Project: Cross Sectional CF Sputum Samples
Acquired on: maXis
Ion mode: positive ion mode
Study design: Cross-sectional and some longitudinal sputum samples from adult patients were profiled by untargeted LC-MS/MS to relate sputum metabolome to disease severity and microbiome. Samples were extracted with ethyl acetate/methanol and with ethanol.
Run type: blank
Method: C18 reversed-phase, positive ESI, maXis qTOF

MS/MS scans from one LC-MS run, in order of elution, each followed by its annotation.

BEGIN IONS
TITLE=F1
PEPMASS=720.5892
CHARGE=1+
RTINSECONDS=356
110.0806 11
129.1001 9
129.9099 8
162.0574 7
163.0484 8
184.0741 100
184.1032 9
185.0769 16
199.1134 8
199.8125 7
232.9995 10
276.1337 9
280.1584 9
312.1393 7
318.9935 7
327.2333 11 C22H31O2+
336.0773 8
338.1175 9
344.9358 9
364.8074 7
379.0644 8
422.8619 9
422.9968 9
425.9292 8
452.5482 8
477.7945 8
554.0688 9
556.3687 7
575.8594 9
587.8325 9
589.2310 7
607.1810 7
632.8245 7
657.8303 10
665.6542 8
720.5928 9 C40H83NO7P+ (precursor)
END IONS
Level 3: PC O-32:0 | C40H82NO7P | [M+H]+. Sum composition; the individual chains are not resolved.

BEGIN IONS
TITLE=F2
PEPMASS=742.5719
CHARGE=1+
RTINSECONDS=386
50.9240 7
98.9873 10
119.0492 8 C8H7O+
120.0839 8
125.1553 10
147.0051 9 CH8O6P+
147.9853 9
159.0874 9
184.0728 100
185.0726 9
196.0174 7
198.8553 7
245.8711 10
308.2947 7 C20H38NO+
375.6504 9
385.9064 7
394.9641 11
399.8264 7
402.9049 10
420.0578 8
444.2343 8
456.8884 8
471.0309 8
537.5309 7
544.7540 8
554.8453 7
564.9724 7
567.0155 7
592.5599 8
605.5438 16
608.9598 8
627.3152 9
661.9763 7
664.0134 9
681.4921 7
742.5696 14 C42H81NO7P+ (precursor)
END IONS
ether phosphatidylcholine; PC O-34:3; C42H80NO7P; [M+H]+.

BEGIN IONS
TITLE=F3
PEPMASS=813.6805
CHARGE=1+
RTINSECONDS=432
104.1052 13
120.9658 12
124.9999 13 C2H6O4P+
142.9341 14
147.0848 11
147.1162 15 C11H15+
159.1779 19
168.0358 13
183.9307 12
183.9739 16
184.0732 100
185.0837 13
186.0768 16
208.0048 12
225.0488 13
254.0394 17
337.2706 13
414.8718 15
426.6891 12
432.9696 13
491.9637 13
550.6072 12
552.3578 12
569.7651 12
605.5366 16 C34H74N2O4P+
627.5247 19 C36H72N2O4P+ (loss of C11H22O2)
629.5339 17 C36H74N2O4P+ (loss of C11H20O2)
630.5431 15
693.0571 13
710.5189 12
721.5248 12
735.5341 12
748.4920 12
760.5101 12
795.6802 13
811.6053 13
END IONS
sphingomyelin; SM 42:2;O2; C47H93N2O6P; [M+H]+.

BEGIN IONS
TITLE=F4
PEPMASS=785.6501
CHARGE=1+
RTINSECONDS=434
81.0723 7
86.0968 9 C5H12N+
93.0683 7
135.0075 9
184.0722 100
185.0789 12
290.0908 7
302.0240 8
337.2756 11
339.2890 6 C21H39O3+
341.2835 7 C24H37O+
350.9320 8
365.1534 8
381.0995 7
388.1481 7
476.0195 8
500.2081 7
511.9828 8
530.9020 8
570.7339 7
574.5537 10 C38H72NO2+
577.5165 8
582.9610 8
598.4988 8 C35H69NO4P+ (loss of C10H21NO2)
600.4798 7
600.5529 7
603.1473 7
603.1962 9
603.5507 16
604.5493 8
605.5579 9 C38H73N2O3+ (loss of C7H17O3P)
626.9830 6
641.5939 8
652.6917 8
685.1466 11
723.4783 8
END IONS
[M+H]+ of SM 40:2;O2, C45H89N2O6P (rule-based lipid annotation). Sum composition; the individual chains are not resolved.

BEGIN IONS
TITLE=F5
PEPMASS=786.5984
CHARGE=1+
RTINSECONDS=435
106.8840 8
121.1124 9
135.0072 8
136.1182 8
139.1100 9
147.9880 8
184.0728 100
185.0784 9
186.0777 14
208.0046 8
214.0630 8 C9H13NO3P+
242.1918 7 C17H24N+
259.1119 9 C19H15O+
264.2699 9 C18H34N+
286.9775 10
290.9174 7
315.9690 7
318.9832 7
321.9368 9
325.9620 8
339.2959 13
345.8080 8
350.2657 7
426.2210 8
437.9228 8
474.0741 8
474.8448 9
488.9131 7
493.8971 9
548.8876 7
579.5677 9 C38H75O3+
603.5281 10
604.5359 9
605.5532 10
611.7851 8
642.6142 8
END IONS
Fragments are those of a phosphatidylcholine. Mass fits PC 36:2, C44H84NO8P, as [M+H]+. Sum composition; the individual chains are not resolved.

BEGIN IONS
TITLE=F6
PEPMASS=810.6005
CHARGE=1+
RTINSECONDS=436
97.0314 11
182.9885 11
184.0734 100
185.0820 10
207.9989 11
209.0006 9 C9H6O4P+
262.9466 10
293.2174 10
327.7517 10
337.1098 8
337.2758 10
341.2945 9
353.9324 10
415.9498 10
418.0363 12
427.2928 9
429.9514 12
430.9495 10
459.9069 9
474.3728 9 C26H53NO4P+
480.6628 9
510.3199 10 C24H49NO8P+
540.7677 10
578.2286 10
591.8452 9
619.3112 9
625.5254 8
629.5542 9
713.2141 9
728.5748 9 C45H79NO4P+ (loss of CH6O4)
742.5901 10
750.5605 9
754.6015 9
755.5356 9
808.6526 10
810.5968 9 C46H85NO8P+ (precursor)
END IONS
PC 38:4, C46H84NO8P, [M+H]+; phosphatidylcholine by its class-specific fragments. Only the total of carbons and double bonds is known.

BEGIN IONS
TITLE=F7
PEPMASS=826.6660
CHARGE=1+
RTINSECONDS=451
86.0968 10 C5H12N+
132.0942 8
140.1458 8
151.8653 8
155.1656 7
164.9961 7
184.0729 100
184.1168 10
185.0756 9
222.0736 11
255.9758 8
263.2593 9
279.0252 7
282.7031 9
306.0028 9
323.1148 8
324.9720 11
346.9585 7
356.0709 8
385.0445 9
436.7046 10
441.2318 9
463.2166 8
513.8599 8
542.1968 10
549.0458 8
646.8438 8
682.4536 8
712.5291 8 C40H75NO7P+ (loss of C8H18)
742.2292 11
743.5781 14
748.0734 9
756.5222 9
768.5720 21
804.5309 7
823.5477 8
END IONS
Lipid: PC O-40:3 (C48H92NO7P, [M+H]+).

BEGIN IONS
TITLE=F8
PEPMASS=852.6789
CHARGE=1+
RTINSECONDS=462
161.0416 8
165.0903 6 C10H13O2+
184.0741 100
185.0754 8
190.9711 8
217.0805 9
304.0131 6
314.2816 6
341.1837 8
343.0515 7
379.0293 6
410.9329 6
421.0240 7
443.0118 8
453.9486 7
456.2768 7
518.2214 7
521.0400 6
540.9747 6
577.5152 8 C37H69O4+
578.5112 7 C36H68NO4+
582.7583 7
594.9528 7
599.5243 9
668.5958 6 C44H78NO3+ (loss of C6H17O4P)
721.7001 6
741.7733 6
742.5640 10
766.5569 7
790.5767 7
793.5920 6
794.5842 8
800.5145 6
808.0096 9
849.6527 8
852.6777 23 C50H95NO7P+ (precursor)
END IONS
Level 3: PC O-42:4 | C50H94NO7P | [M+H]+. Only the total of carbons and double bonds is known.

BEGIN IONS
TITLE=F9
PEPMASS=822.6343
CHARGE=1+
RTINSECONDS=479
86.0949 8
103.1036 7
104.1112 6
124.9992 6 C2H6O4P+
135.0025 7
141.0722 7
146.9860 6
156.1701 6
158.7994 5
164.0042 6
184.0727 100
193.0703 7
204.0895 7
214.0280 7
232.0569 6 C5H15NO7P+
276.1205 7 C8H23NO7P+
325.2407 6
336.9526 8
341.3020 6
407.0458 5
474.7924 7
510.3015 5
535.9335 5
543.4424 6 C35H59O4+
631.4053 7
635.5731 6
637.5643 5
652.9298 6
683.4976 5 C39H72O7P+ (loss of C9H17N)
696.5677 6 C41H79NO5P+ (loss of C7H10O2)
707.5126 6
709.5016 6
710.5563 6
759.4962 6
766.5706 5 C44H81NO7P+ (loss of C4H8)
768.5846 13 C44H83NO7P+ (loss of C4H6)
END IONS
[M+H]+ of PC O-40:5, C48H88NO7P. (p = 0.91)

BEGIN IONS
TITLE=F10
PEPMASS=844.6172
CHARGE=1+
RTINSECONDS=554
86.0951 19
95.0832 14
116.0817 12
146.9808 29 C2H5NaO4P+
162.0249 12
184.0726 100
184.1090 11
203.1775 12
279.0856 10
279.1286 10
281.0991 10
283.9717 11
297.0932 21
315.1078 11
352.1400 9
403.3013 10 C29H39O+
594.0143 10
639.5665 10
655.5563 15
658.5254 12
658.5777 11
766.5581 10
775.5372 12
781.5512 14
783.5151 15
783.5714 13 C46H81NaO6P+ (loss of C2H7NO)
784.5788 15 C46H82NaO6P+•
785.5497 10 C45H79NaO7P+ (loss of C3H9N)
787.5884 9
790.6151 14 C47H85NO6P+ (loss of CH3NaO)
794.4709 9
795.5919 10
830.3918 12
841.5101 10
842.4863 14
844.6190 19 C48H88NNaO7P+ (precursor)
END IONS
The ion is C48H88NNaO7P+. Class: Glycerophospholipids. This ion alone may not settle the call. (p = 0.91)

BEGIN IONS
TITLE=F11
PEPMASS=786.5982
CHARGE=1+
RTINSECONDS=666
124.0876 12
124.9997 6 C2H6O4P+
127.0086 6
137.1316 6 C10H17+
146.9828 9
157.1260 5
164.9915 6
175.1369 6
175.9138 5
176.0668 6
184.0742 100
185.0727 6
186.0809 6
216.9259 9
226.9652 7
253.0675 9
284.9043 5
337.2678 6
347.9379 8
373.0906 6
374.9629 5
393.1626 5
446.3506 6
455.1035 6
506.2654 5
588.5291 6
599.4785 8 C35H68O5P+ (loss of C9H17NO3)
600.5233 7
609.4171 6
624.7468 6
642.5757 6
723.4910 9
782.5660 8
783.6060 12
784.5795 9
786.5986 10 C44H85NO8P+ (precursor)
END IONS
The ion is C44H85NO8P+. Class: Glycerophospholipids. (p = 0.94)

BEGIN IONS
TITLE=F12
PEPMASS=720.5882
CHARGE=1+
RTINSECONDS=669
55.9461 10
86.0967 11 C5H12N+
87.0400 10
125.0010 8
131.1022 8
148.0217 8
184.0724 100
185.0747 18
196.8869 11
203.1279 11 C10H19O4+
206.8898 11
210.8870 7
214.9974 8
216.9222 10
218.9180 8
236.9976 8
257.1155 8
265.9916 9
312.9231 10
337.9239 7
344.0724 7
344.1351 9
350.2653 7
352.9753 8
361.2671 13
368.9997 7
382.8435 7
425.0681 9
447.1136 7
452.3579 8
460.6869 8
508.3857 9
510.9932 7
583.5076 9 C39H67O3+ (loss of CH16NO4P)
679.4704 9
720.5778 9
END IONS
ether phosphatidylcholine; PC O-32:0; C40H82NO7P; [M+H]+.

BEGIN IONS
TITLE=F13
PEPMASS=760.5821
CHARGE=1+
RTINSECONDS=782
107.9635 7
123.0781 8
124.0882 8
125.0954 7 C8H13O+
166.1112 10
175.1389 11
184.0732 100
184.8863 9
185.0768 11
216.9193 8
226.9456 10
240.1048 8
272.0233 11
299.0530 8
318.8800 7
325.8468 11
337.2737 7 C21H37O3+
338.2760 8
352.9044 8
353.2293 7
357.9224 10
361.9162 7
369.9129 10
400.8053 10
408.9410 8
418.3001 8
420.8906 7
431.0647 9
451.1284 8
503.0303 9
565.3464 8
593.9066 8
691.0540 8
696.5519 8 C37H79NO8P+ (loss of C5H4)
701.6028 8
713.0594 8
END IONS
phosphatidylcholine; PC 34:1; C42H82NO8P; [M+H]+. Sum composition; the individual chains are not resolved.

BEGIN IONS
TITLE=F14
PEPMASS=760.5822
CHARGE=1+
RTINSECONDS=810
109.0984 11
115.0301 10
124.9954 14
130.0890 13
140.0658 11
184.0732 100
185.0782 22
197.1017 16
225.0934 9
284.1788 7
301.0605 10
337.2638 22
341.3051 10 C21H41O3+
364.3063 12 C19H42NO5+
406.1318 7
429.1064 8
472.7241 12
478.3160 8
491.1040 8
520.4869 7 C30H67NO3P+
565.6394 9
565.6866 9
567.7405 9
594.6964 7
598.7900 6
600.6204 7
609.5640 8
627.8387 9
660.5966 6 C42H78NO4+ (loss of H5O4P)
687.7343 12
704.6178 11
726.2150 7
727.5656 7
730.6520 6
743.5724 8
758.5868 10
END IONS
Fragments are those of a phosphatidylcholine. Mass fits PC 34:1, C42H82NO8P, as [M+H]+.
